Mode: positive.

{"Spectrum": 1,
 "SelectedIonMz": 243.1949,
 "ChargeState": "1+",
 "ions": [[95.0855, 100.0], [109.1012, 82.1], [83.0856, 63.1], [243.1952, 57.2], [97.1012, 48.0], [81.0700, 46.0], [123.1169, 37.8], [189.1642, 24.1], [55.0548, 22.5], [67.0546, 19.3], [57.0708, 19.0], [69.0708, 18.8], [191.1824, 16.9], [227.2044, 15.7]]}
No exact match. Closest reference: FA 18:2;O ([M+H]+ 297.2424), shifted by -54.0470 (-C4H6). (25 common, 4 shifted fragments) Likely C14H26O3, observed as [M+H]+. Treat the relationship as a lead only. Retention 4.9 min.
Peaks:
- 55.0548 = C4H7+
- 57.0708 = C4H9+
- 67.0546 = C5H7+
- 69.0708 = C5H9+
- 81.0700 = C6H9+
- 83.0856 = C6H11+
- 95.0855 = C7H11+
- 97.1012 = C7H13+
- 109.1012 = C8H13+
- 123.1169 = C9H15+
- 189.1642 = C14H21+ (loss of 3 H2O)
- 243.1952 = precursor

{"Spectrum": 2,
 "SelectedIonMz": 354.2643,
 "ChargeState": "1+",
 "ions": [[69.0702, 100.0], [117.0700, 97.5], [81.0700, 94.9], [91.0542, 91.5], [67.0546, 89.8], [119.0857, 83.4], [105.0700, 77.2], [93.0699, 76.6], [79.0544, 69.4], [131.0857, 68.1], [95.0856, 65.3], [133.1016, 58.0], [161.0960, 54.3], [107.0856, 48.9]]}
C20H32O4, [M+NH4]+: 14-hydroxy-14-(hydroxymethyl)-5,9-dimethyltetracyclo[11.2.1.0,.0,]hexadecane-5-carboxylic acid or an isomer (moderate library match). O=C(O)C1(C)CCCC2(C)C3CCC4CC3(CCC12)CC4(O)CO. Retention 5.1 min.
Peaks:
- 67.0546 = C5H7+
- 69.0702 = C5H9+
- 79.0544 = C6H7+
- 81.0700 = C6H9+
- 91.0542 = C7H7+
- 93.0699 = C7H9+
- 95.0856 = C7H11+
- 105.0700 = C8H9+
- 107.0856 = C8H11+
- 117.0700 = C9H9+
- 119.0857 = C9H11+
- 131.0857 = C10H11+
- 133.1016 = C10H13+

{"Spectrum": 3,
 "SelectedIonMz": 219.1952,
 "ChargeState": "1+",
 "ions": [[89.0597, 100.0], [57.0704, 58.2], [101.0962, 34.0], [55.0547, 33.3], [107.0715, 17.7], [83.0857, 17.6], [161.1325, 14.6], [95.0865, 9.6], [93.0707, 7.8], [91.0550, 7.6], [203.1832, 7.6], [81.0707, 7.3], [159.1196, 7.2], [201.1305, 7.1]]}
C12H27O3+; most likely C12H26O3 as [M+H]+. No structure assigned. Class: Organooxygen compounds. Retention 5.0 min.
Candidates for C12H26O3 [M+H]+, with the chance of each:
- 1-[2-(2-butoxyethoxy)ethoxy]butane, CCCCOCCOCCOCCCC, p=0.48
- other, p=0.52
Peaks:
- 55.0547 = C4H7+
- 57.0704 = C4H9+
- 81.0707 = C6H9+
- 83.0857 = C6H11+
- 93.0707 = C7H9+
- 95.0865 = C7H11+
- 101.0962 = C6H13O+
- 107.0715 = C4H11O3+

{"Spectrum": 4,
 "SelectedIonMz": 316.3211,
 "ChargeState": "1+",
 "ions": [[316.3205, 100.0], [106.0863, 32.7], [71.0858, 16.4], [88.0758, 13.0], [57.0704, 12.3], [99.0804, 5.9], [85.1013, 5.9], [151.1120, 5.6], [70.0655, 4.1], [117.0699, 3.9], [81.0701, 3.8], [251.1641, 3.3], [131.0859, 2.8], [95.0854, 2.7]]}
Ion formula C19H42NO2+; adduct and structure open. Retention 4.9 min.
Peaks:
- 57.0704 = C4H9+
- 71.0858 = C5H11+
- 81.0701 = C6H9+
- 85.1013 = C6H13+
- 95.0854 = C7H11+
- 99.0804 = C6H11O+
- 316.3205 = precursor

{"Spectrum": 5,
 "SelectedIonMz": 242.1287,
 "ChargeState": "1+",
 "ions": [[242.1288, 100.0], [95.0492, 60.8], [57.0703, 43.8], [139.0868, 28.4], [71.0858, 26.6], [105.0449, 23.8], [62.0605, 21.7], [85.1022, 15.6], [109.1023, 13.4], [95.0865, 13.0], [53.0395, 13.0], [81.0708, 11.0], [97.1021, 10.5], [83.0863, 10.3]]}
C14H16N3O+; most likely C14H15N3O as [M+H]+. No structure assigned. Retention 5.0 min.
Peaks:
- 53.0395 = C4H5+
- 57.0703 = C4H9+
- 62.0605 = C2H8NO+
- 71.0858 = C5H11+
- 81.0708 = C6H9+
- 83.0863 = C6H11+
- 95.0492 = C6H7O+
- 95.0865 = C7H11+
- 105.0449 = C6H5N2+
- 109.1023 = C8H13+
- 139.0868 = C7H11N2O+
- 242.1288 = precursor

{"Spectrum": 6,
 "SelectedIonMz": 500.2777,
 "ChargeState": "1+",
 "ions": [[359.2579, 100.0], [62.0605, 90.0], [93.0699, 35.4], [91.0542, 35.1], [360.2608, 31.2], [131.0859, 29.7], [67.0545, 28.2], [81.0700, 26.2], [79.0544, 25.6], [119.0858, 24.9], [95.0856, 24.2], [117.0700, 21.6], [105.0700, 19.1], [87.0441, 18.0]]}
LPE 20:5, C25H42NO7P, [M+H]+; lysophosphatidylethanolamine by its class-specific fragments. The chain is known only by its carbons and double bonds. Retention 5.0 min.
Peaks:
- 62.0605 = C2H8NO+
- 67.0545 = C5H7+
- 79.0544 = C6H7+
- 81.0700 = C6H9+
- 87.0441 = C4H7O2+
- 91.0542 = C7H7+
- 93.0699 = C7H9+
- 95.0856 = C7H11+
- 105.0700 = C8H9+
- 117.0700 = C9H9+
- 119.0858 = C9H11+
- 131.0859 = C10H11+
- 359.2579 = C23H35O3+

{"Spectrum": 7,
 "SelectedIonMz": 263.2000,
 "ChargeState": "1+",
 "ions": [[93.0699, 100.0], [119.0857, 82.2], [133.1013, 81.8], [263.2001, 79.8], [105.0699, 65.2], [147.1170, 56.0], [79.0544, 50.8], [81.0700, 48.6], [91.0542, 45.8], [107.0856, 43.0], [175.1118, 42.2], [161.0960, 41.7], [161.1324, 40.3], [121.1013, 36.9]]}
Ion formula C17H27O2+; adduct and structure open. Retention 5.0 min.
Peaks:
- 79.0544 = C6H7+
- 81.0700 = C6H9+
- 91.0542 = C7H7+
- 93.0699 = C7H9+
- 105.0699 = C8H9+
- 107.0856 = C8H11+
- 119.0857 = C9H11+
- 121.1013 = C9H13+
- 133.1013 = C10H13+
- 147.1170 = C11H15+
- 161.0960 = C11H13O+
- 161.1324 = C12H17+
- 175.1118 = C12H15O+ (loss of C5H12O)
- 263.2001 = precursor

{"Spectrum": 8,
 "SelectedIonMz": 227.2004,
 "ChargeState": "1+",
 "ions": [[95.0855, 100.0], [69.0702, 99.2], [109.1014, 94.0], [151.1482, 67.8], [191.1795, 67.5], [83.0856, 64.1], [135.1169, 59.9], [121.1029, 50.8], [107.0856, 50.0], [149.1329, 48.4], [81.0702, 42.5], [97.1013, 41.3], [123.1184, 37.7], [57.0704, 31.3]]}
C14H27O2+; most likely C14H26O2 as [M+H]+. No structure assigned. Retention 4.9 min.
Peaks:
- 57.0704 = C4H9+
- 69.0702 = C5H9+
- 81.0702 = C6H9+
- 83.0856 = C6H11+
- 95.0855 = C7H11+
- 97.1013 = C7H13+
- 107.0856 = C8H11+
- 109.1014 = C8H13+
- 149.1329 = C11H17+ (loss of C3H10O2)
- 151.1482 = C11H19+ (loss of C3H8O2)
- 191.1795 = C14H23+ (loss of 2 H2O)

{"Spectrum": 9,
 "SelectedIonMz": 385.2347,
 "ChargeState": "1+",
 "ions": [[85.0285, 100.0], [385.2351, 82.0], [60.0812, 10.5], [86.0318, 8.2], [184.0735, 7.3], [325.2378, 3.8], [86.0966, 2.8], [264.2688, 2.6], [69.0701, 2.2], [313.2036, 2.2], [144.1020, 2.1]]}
Ion formula C22H34NaO4+; adduct and structure open. This ion alone may not settle the call. Retention 5.0 min.
Peaks:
- 85.0285 = C4H5O2+
- 385.2351 = precursor

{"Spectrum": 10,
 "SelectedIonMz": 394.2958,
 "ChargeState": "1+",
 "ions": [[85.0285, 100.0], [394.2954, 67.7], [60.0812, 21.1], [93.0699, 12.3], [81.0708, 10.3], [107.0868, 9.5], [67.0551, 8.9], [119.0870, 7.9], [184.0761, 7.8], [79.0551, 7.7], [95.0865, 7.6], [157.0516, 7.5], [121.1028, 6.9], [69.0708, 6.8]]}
Ion formula C23H40NO4+; adduct and structure open. Class: Fatty Acyls. Retention 4.9 min.
Peaks:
- 60.0812 = C3H10N+
- 67.0551 = C5H7+
- 69.0708 = C5H9+
- 79.0551 = C6H7+
- 81.0708 = C6H9+
- 85.0285 = C4H5O2+
- 93.0699 = C7H9+
- 95.0865 = C7H11+
- 184.0761 = C12H10NO+
- 394.2954 = precursor

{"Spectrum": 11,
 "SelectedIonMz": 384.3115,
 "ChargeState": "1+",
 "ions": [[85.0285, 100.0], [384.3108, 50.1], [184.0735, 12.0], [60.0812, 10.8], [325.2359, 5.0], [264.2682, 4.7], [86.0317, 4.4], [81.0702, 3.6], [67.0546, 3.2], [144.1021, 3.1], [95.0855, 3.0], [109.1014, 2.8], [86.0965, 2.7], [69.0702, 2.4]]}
Lipid: CAR 15:1 (C22H41NO4, [M+H]+). Retention 5.0 min.
Peaks:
- 60.0812 = C3H10N+
- 85.0285 = C4H5O2+
- 184.0735 = C9H12O4+•
- 264.2682 = C18H34N+
- 325.2359 = C19H33O4+ (loss of C3H9N)
- 384.3108 = precursor

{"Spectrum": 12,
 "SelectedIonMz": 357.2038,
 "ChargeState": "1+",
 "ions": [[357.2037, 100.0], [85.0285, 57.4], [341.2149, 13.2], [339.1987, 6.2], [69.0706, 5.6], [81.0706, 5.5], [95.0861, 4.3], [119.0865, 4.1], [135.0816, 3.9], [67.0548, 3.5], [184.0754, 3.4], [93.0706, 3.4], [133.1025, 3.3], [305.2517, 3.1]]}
Ion formula C20H30NaO4+; adduct and structure open. This ion alone may not settle the call. Retention 4.9 min.
Peaks:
- 67.0548 = C5H7+
- 69.0706 = C5H9+
- 81.0706 = C6H9+
- 85.0285 = C4H5O2+
- 93.0706 = C7H9+
- 95.0861 = C7H11+
- 119.0865 = C9H11+
- 135.0816 = C9H11O+
- 357.2037 = precursor

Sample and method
Sample origin: Mus musculus
MS platform: Q-Exactive
Preparation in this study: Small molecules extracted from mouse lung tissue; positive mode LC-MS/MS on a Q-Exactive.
Method: positive mode LC-MS/MS, Q-Exactive
Latitude and longitude as deposited: 32.84 N, 117.26 W
Genotype: LDLR knockout
Setting: In chamber
Material: lung tissue
Medium: high-fat diet
Treatment: intermittent hypoxia/hypercapnia (IHH)
Time: 4 weeks
Dataset: Mouse Lung Tissue Extract
Accession: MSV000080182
